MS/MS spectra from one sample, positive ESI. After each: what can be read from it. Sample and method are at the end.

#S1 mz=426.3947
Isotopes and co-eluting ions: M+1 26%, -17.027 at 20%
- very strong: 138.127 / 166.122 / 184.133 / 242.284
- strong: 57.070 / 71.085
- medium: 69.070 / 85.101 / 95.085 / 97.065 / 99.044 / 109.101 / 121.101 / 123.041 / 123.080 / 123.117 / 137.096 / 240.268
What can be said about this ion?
C26H52NO3+; most likely C26H51NO3 as [M+H]+. No structure assigned. Class: Fatty Acyls. Confidence 0.95. RT = 16.2 min Energy setting: 35.
Annotated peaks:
  m/z 57.070 C4H9+
  m/z 69.070 C5H9+
  m/z 71.085 C5H11+
  m/z 85.101 C6H13+
  m/z 95.085 C7H11+
  m/z 97.065 C6H9O+
  m/z 99.044 C5H7O2+
  m/z 109.101 C8H13+
  m/z 121.101 C9H13+
  m/z 123.080 C8H11O+
  m/z 123.117 C9H15+
  m/z 137.096 C9H13O+
  m/z 138.127 C9H16N+
  m/z 166.122 C10H16NO+
  m/z 184.133 C10H18NO2+
  m/z 240.268 C16H34N+
  m/z 242.284 C16H36N+
Candidates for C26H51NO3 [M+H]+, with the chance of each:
  CCCCCCCCCCCCCCCCNC(=O)CCCCCCCCC(=O)O (in silico) 18%
  not listed 82%

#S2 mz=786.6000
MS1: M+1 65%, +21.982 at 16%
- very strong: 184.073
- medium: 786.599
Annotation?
The ion is C44H85NO8P+. Class: Glycerophospholipids. Confidence 0.95. RT = 16.5 min Energy setting: 20.
Annotated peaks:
  m/z 184.073 C5H15NO4P+
  m/z 786.599 precursor

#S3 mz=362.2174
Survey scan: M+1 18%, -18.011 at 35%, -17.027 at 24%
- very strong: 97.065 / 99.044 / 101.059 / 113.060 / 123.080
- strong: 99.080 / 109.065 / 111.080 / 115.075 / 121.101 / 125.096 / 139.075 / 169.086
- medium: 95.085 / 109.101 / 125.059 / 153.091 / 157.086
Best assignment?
The ion is C17H32NO7+. Confidence 0.98. RT = 16.1 min Energy setting: 20.
Annotated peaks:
  m/z 95.085 C7H11+
  m/z 97.065 C6H9O+
  m/z 99.044 C5H7O2+
  m/z 99.080 C6H11O+
  m/z 101.059 C5H9O2+
  m/z 109.065 C7H9O+
  m/z 109.101 C8H13+
  m/z 111.080 C7H11O+
  m/z 113.060 C6H9O2+
  m/z 115.075 C6H11O2+
  m/z 121.101 C9H13+
  m/z 123.080 C8H11O+
  m/z 125.059 C7H9O2+
  m/z 125.096 C8H13O+
  m/z 139.075 C8H11O2+
  m/z 153.091 C9H13O2+
  m/z 157.086 C8H13O3+
  m/z 169.086 C9H13O3+

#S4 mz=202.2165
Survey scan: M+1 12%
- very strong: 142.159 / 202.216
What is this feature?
C12H28NO+; most likely C12H27NO as [M+H]+. No structure assigned. Confidence 0.86. RT = 15.9 min Energy setting: 20.
Annotated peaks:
  m/z 142.159 C9H20N+ (C3H8O lost)
  m/z 202.216 precursor

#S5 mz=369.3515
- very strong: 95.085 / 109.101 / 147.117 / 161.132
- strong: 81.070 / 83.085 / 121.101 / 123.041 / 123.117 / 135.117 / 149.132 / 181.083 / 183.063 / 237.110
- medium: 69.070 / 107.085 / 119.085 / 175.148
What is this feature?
The ion is C27H45+. Class: Steroids and steroid derivatives. Confidence 1.00. RT = 17.0 min Energy setting: 35.
Annotated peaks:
  m/z 69.070 C5H9+
  m/z 81.070 C6H9+
  m/z 83.085 C6H11+
  m/z 95.085 C7H11+
  m/z 107.085 C8H11+
  m/z 109.101 C8H13+
  m/z 119.085 C9H11+
  m/z 121.101 C9H13+
  m/z 123.117 C9H15+
  m/z 135.117 C10H15+
  m/z 147.117 C11H15+
  m/z 149.132 C11H17+
  m/z 161.132 C12H17+
  m/z 175.148 C13H19+

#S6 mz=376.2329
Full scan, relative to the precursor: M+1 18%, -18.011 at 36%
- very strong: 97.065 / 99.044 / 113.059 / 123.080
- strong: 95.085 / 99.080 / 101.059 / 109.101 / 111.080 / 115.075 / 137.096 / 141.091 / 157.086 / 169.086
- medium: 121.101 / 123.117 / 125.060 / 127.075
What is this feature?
The ion is C18H34NO7+. Confidence 0.98. RT = 16.0 min Energy setting: 20.
Annotated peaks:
  m/z 95.085 C7H11+
  m/z 97.065 C6H9O+
  m/z 99.044 C5H7O2+
  m/z 99.080 C6H11O+
  m/z 101.059 C5H9O2+
  m/z 109.101 C8H13+
  m/z 111.080 C7H11O+
  m/z 113.059 C6H9O2+
  m/z 115.075 C6H11O2+
  m/z 121.101 C9H13+
  m/z 123.080 C8H11O+
  m/z 123.117 C9H15+
  m/z 125.060 C7H9O2+
  m/z 127.075 C7H11O2+
  m/z 137.096 C9H13O+
  m/z 141.091 C8H13O2+
  m/z 157.086 C8H13O3+
  m/z 169.086 C9H13O3+

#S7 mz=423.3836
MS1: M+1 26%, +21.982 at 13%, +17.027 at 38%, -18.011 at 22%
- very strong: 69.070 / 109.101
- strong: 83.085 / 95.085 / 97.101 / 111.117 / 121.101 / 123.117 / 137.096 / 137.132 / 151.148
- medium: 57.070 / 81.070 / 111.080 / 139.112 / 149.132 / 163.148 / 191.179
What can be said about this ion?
The ion is C27H51O3+. Confidence 0.93. RT = 16.1 min Energy setting: 35.
Annotated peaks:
  m/z 57.070 C4H9+
  m/z 69.070 C5H9+
  m/z 81.070 C6H9+
  m/z 83.085 C6H11+
  m/z 95.085 C7H11+
  m/z 97.101 C7H13+
  m/z 109.101 C8H13+
  m/z 111.080 C7H11O+
  m/z 111.117 C8H15+
  m/z 121.101 C9H13+
  m/z 123.117 C9H15+
  m/z 137.096 C9H13O+
  m/z 137.132 C10H17+
  m/z 139.112 C9H15O+
  m/z 149.132 C11H17+
  m/z 151.148 C11H19+
  m/z 163.148 C12H19+
  m/z 191.179 C14H23+

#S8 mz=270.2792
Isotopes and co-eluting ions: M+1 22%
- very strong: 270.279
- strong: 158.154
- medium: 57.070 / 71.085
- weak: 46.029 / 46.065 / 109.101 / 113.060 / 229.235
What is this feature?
C17H36NO+; most likely C17H35NO as [M+H]+. No structure assigned. Confidence 0.93. RT = 15.6 min Energy setting: 20.
Annotated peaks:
  m/z 46.029 CH4NO+
  m/z 46.065 C2H8N+
  m/z 57.070 C4H9+
  m/z 71.085 C5H11+
  m/z 109.101 C8H13+
  m/z 158.154 C9H20NO+
  m/z 270.279 precursor
Candidates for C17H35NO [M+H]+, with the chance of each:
  N,N-bis(2-ethylhexyl)formamide, CCCCC(CC)CN(C=O)CC(CC)CCCC 28%
  N,N-dioctylformamide, CCCCCCCCN(C=O)CCCCCCCC 6%
  N-octylnonanamide, CCCCCCCCNC(=O)CCCCCCCC 4%
  not listed 62%

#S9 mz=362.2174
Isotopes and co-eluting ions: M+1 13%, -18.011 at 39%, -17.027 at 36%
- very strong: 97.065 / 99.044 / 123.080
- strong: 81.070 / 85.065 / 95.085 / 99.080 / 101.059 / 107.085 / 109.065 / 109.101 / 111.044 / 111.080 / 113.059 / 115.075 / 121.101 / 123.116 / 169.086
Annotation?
The ion is C17H32NO7+. Confidence 0.98. RT = 16.2 min Energy setting: 35.
Annotated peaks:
  m/z 81.070 C6H9+
  m/z 85.065 C5H9O+
  m/z 95.085 C7H11+
  m/z 97.065 C6H9O+
  m/z 99.044 C5H7O2+
  m/z 99.080 C6H11O+
  m/z 101.059 C5H9O2+
  m/z 107.085 C8H11+
  m/z 109.065 C7H9O+
  m/z 109.101 C8H13+
  m/z 111.044 C6H7O2+
  m/z 111.080 C7H11O+
  m/z 113.059 C6H9O2+
  m/z 115.075 C6H11O2+
  m/z 121.101 C9H13+
  m/z 123.080 C8H11O+
  m/z 123.116 C9H15+
  m/z 169.086 C9H13O3+

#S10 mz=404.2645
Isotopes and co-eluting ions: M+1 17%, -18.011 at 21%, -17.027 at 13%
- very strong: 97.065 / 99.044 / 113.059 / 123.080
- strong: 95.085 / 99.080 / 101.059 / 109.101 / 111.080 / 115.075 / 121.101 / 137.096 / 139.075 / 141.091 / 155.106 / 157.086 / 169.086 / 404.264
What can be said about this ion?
The ion is C20H38NO7+. Confidence 0.97. RT = 15.9 min Energy setting: 20.
Annotated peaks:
  m/z 95.085 C7H11+
  m/z 97.065 C6H9O+
  m/z 99.044 C5H7O2+
  m/z 99.080 C6H11O+
  m/z 101.059 C5H9O2+
  m/z 109.101 C8H13+
  m/z 111.080 C7H11O+
  m/z 113.059 C6H9O2+
  m/z 115.075 C6H11O2+
  m/z 121.101 C9H13+
  m/z 123.080 C8H11O+
  m/z 137.096 C9H13O+
  m/z 139.075 C8H11O2+
  m/z 141.091 C8H13O2+
  m/z 155.106 C9H15O2+
  m/z 157.086 C8H13O3+
  m/z 169.086 C9H13O3+
  m/z 404.264 precursor

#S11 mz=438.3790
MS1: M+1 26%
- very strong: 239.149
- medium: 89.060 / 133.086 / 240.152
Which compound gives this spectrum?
C23H52NO6+; most likely C23H48O6 as [M+NH4]+. No structure assigned. Class: Organooxygen compounds. Confidence 0.94. RT = 15.3 min Energy setting: 20.
Annotated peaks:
  m/z 239.149 C10H23O6+
Candidates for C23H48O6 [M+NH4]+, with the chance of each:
  2-[2-[2-[2-(2-tridecoxyethoxy)ethoxy]ethoxy]ethoxy]ethanol, CCCCCCCCCCCCCOCCOCCOCCOCCOCCO 16%
  CCCCCCCCCCCC(C)OCCOCCOCCOCCOCCO (in silico) 12%
  not listed 72%

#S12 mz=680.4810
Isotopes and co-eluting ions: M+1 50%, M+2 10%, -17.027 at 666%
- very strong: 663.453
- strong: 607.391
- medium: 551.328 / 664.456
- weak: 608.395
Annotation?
The ion is C42H67NO4P+. This ion alone may not settle the call. Confidence 0.95. RT = 15.4 min Energy setting: 20.
Annotated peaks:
  m/z 551.328 C34H48O4P+
  m/z 607.391 C38H56O4P+ (C4H11N lost)
  m/z 663.453 C42H64O4P+ (NH3 lost)

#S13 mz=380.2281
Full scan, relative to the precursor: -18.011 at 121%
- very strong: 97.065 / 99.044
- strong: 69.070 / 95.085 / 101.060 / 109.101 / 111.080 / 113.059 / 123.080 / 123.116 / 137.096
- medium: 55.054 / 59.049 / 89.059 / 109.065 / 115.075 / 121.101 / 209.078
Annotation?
C17H34NO8+; most likely C17H30O8 as [M+NH4]+. No structure assigned. Confidence 0.93. RT = 16.1 min Energy setting: 35.
Annotated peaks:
  m/z 55.054 C4H7+
  m/z 59.049 C3H7O+
  m/z 69.070 C5H9+
  m/z 89.059 C4H9O2+
  m/z 95.085 C7H11+
  m/z 97.065 C6H9O+
  m/z 99.044 C5H7O2+
  m/z 101.060 C5H9O2+
  m/z 109.065 C7H9O+
  m/z 109.101 C8H13+
  m/z 111.080 C7H11O+
  m/z 113.059 C6H9O2+
  m/z 115.075 C6H11O2+
  m/z 121.101 C9H13+
  m/z 123.080 C8H11O+
  m/z 123.116 C9H15+
  m/z 137.096 C9H13O+

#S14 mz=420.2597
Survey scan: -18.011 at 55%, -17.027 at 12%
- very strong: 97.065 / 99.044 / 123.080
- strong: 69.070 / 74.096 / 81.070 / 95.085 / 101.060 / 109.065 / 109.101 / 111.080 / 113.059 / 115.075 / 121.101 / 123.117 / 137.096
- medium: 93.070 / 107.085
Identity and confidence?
The ion is C20H38NO8+. Confidence 0.94. RT = 15.9 min Energy setting: 35.
Annotated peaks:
  m/z 69.070 C5H9+
  m/z 81.070 C6H9+
  m/z 93.070 C7H9+
  m/z 95.085 C7H11+
  m/z 97.065 C6H9O+
  m/z 99.044 C5H7O2+
  m/z 101.060 C5H9O2+
  m/z 107.085 C8H11+
  m/z 109.065 C7H9O+
  m/z 109.101 C8H13+
  m/z 111.080 C7H11O+
  m/z 113.059 C6H9O2+
  m/z 115.075 C6H11O2+
  m/z 121.101 C9H13+
  m/z 123.080 C8H11O+
  m/z 123.117 C9H15+
  m/z 137.096 C9H13O+

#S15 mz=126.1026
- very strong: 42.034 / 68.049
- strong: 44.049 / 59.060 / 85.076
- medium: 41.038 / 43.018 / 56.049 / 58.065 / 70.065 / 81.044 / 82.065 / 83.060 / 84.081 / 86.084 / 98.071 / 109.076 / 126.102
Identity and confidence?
The ion is C6H12N3+. Confidence 1.00. RT = 16.5 min Energy setting: 35.
Annotated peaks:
  m/z 41.038 C3H5+ (C3H7N3 lost)
  m/z 42.034 C2H4N+ (C4H8N2 lost)
  m/z 44.049 C2H6N+ (C4H6N2 lost)
  m/z 56.049 C3H6N+ (C3H6N2 lost)
  m/z 58.065 C3H8N+ (C3H4N2 lost)
  m/z 59.060 C2H7N2+ (C4H5N lost)
  m/z 68.049 C4H6N+ (C2H6N2 lost)
  m/z 70.065 C4H8N+ (C2H4N2 lost)
  m/z 81.044 C4H5N2+ (C2H7N lost)
  m/z 82.065 C5H8N+ (CH4N2 lost)
  m/z 83.060 C4H7N2+ (C2H5N lost)
  m/z 84.081 C5H10N+ (CH2N2 lost)
  m/z 85.076 C4H9N2+ (C2H3N lost)
  m/z 98.071 C4H8N3+ (C2H4 lost)
  m/z 109.076 C6H9N2+ (NH3 lost)
  m/z 126.102 precursor

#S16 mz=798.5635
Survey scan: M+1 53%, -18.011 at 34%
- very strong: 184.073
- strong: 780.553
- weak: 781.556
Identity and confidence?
Lipid PC 36:4;O (C44H80NO9P, [M+H]+); chains and positions are not fixed. Confidence 0.94. RT = 17.0 min Energy setting: 20.
Annotated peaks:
  m/z 184.073 C5H15NO4P+
  m/z 780.553 C44H79NO8P+ (H2O lost)

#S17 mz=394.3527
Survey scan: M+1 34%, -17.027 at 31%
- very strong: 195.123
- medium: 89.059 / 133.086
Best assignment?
C21H48NO5+; most likely C21H44O5 as [M+NH4]+. No structure assigned. Class: Organooxygen compounds. Confidence 0.95. RT = 15.4 min Energy setting: 20.
Annotated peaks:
  m/z 195.123 C8H19O5+
Candidates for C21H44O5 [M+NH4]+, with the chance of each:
  2-[2-[2-(2-tridecoxyethoxy)ethoxy]ethoxy]ethanol, CCCCCCCCCCCCCOCCOCCOCCOCCO 43%
  2-[2-[2-(2-tridecan-7-yloxyethoxy)ethoxy]ethoxy]ethanol, CCCCCCC(CCCCCC)OCCOCCOCCOCCO 3%
  CCCCCCCCCCCC(C)OCCOCCOCCOCCO (in silico) 3%
  not listed 51%

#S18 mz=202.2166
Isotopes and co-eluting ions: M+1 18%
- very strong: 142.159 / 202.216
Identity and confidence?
C12H28NO+; most likely C12H27NO as [M+H]+. No structure assigned. Confidence 0.86. RT = 16.3 min Energy setting: 20.
Annotated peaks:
  m/z 142.159 C9H20N+ (C3H8O lost)
  m/z 202.216 precursor

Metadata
Source: Homo sapiens
Mass spectrometer: Thermo Orbitrap Fusion Lumos Tribrid
Treatment: rapamycin (mTOR inhibitor)
Health: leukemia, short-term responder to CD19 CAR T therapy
Material: CAR-T cells
Method: reversed-phase positive mode
Run details: outcome: Short term responders
Dataset: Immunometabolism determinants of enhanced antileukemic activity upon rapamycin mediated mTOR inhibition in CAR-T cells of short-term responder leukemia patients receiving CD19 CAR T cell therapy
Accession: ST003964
